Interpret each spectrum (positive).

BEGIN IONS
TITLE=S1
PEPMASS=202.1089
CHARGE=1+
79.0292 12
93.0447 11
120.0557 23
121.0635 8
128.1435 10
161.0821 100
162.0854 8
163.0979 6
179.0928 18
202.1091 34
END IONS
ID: Composition C10H12N5+; not identified further. tR 7.7 min.
Assigned peaks: m/z 79.0292 C4H3N2+ (C6H9N3 lost); m/z 93.0447 C5H5N2+ (C5H7N3 lost); m/z 120.0557 C6H6N3+ (C4H6N2 lost); m/z 161.0821 C8H9N4+ (C2H3N lost); m/z 163.0979 C8H11N4+ (C2HN lost); m/z 202.1091 C10H12N5+ (precursor)

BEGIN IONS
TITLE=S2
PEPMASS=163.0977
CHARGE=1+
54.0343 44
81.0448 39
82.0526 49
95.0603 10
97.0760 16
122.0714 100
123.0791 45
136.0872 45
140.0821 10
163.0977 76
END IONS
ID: Composition C8H11N4+; not identified further. tR 7.8 min.
Assigned peaks: m/z 54.0343 C3H4N+ (C5H7N3 lost); m/z 81.0448 C4H5N2+ (C4H6N2 lost); m/z 95.0603 C5H7N2+ (C3H4N2 lost); m/z 97.0760 C5H9N2+ (C3H2N2 lost); m/z 122.0714 C6H8N3+ (C2H3N lost); m/z 123.0791 C6H9N3+•; m/z 136.0872 C7H10N3+ (HCN lost); m/z 163.0977 C8H11N4+ (precursor)

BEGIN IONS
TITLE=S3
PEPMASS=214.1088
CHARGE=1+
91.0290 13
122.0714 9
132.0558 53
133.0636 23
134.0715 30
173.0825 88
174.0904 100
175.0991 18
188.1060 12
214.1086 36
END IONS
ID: Composition C11H12N5+; not identified further. tR 7.8 min.
Assigned peaks: m/z 91.0290 C5H3N2+ (C6H9N3 lost); m/z 122.0714 C6H8N3+ (C5H4N2 lost); m/z 132.0558 C7H6N3+ (C4H6N2 lost); m/z 133.0636 C7H7N3+•; m/z 134.0715 C7H8N3+ (C4H4N2 lost); m/z 173.0825 C9H9N4+ (C2H3N lost); m/z 174.0904 C9H10N4+•; m/z 188.1060 C10H12N4+•; m/z 214.1086 C11H12N5+ (precursor)

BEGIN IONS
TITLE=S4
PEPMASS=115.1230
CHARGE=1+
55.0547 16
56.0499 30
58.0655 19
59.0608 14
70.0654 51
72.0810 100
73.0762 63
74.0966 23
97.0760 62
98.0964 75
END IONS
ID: Ion C6H15N2+, likely [M+H]+ of C6H14N2; structure open. tR 7.8 min.
Assigned peaks: m/z 55.0547 C4H7+ (C2H8N2 lost); m/z 56.0499 C3H6N+ (C3H9N lost); m/z 58.0655 C3H8N+ (C3H7N lost); m/z 59.0608 C2H7N2+ (C4H8 lost); m/z 70.0654 C4H8N+ (C2H7N lost); m/z 72.0810 C4H10N+ (C2H5N lost); m/z 73.0762 C3H9N2+ (C3H6 lost); m/z 74.0966 C4H12N+ (C2H3N lost); m/z 98.0964 C6H12N+ (NH3 lost)

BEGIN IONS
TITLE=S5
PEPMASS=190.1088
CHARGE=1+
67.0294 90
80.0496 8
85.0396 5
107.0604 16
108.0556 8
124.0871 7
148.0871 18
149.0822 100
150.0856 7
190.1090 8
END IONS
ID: Composition C9H12N5+; not identified further. tR 7.9 min.
Assigned peaks: m/z 67.0294 C3H3N2+ (C6H9N3 lost); m/z 80.0496 C5H6N+ (C4H6N4 lost); m/z 107.0604 C6H7N2+ (C3H5N3 lost); m/z 108.0556 C5H6N3+ (C4H6N2 lost); m/z 124.0871 C6H10N3+ (C3H2N2 lost); m/z 148.0871 C8H10N3+ (CH2N2 lost); m/z 149.0822 C7H9N4+ (C2H3N lost); m/z 190.1090 C9H12N5+ (precursor)

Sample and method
Species: Homo sapiens
MS platform: Q Exactive
Study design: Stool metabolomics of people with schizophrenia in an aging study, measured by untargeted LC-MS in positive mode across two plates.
Method: positive mode, Q Exactive
Clinical group: schizophrenia
Material: stool
Study: Schizophrenia and aging study
Accession: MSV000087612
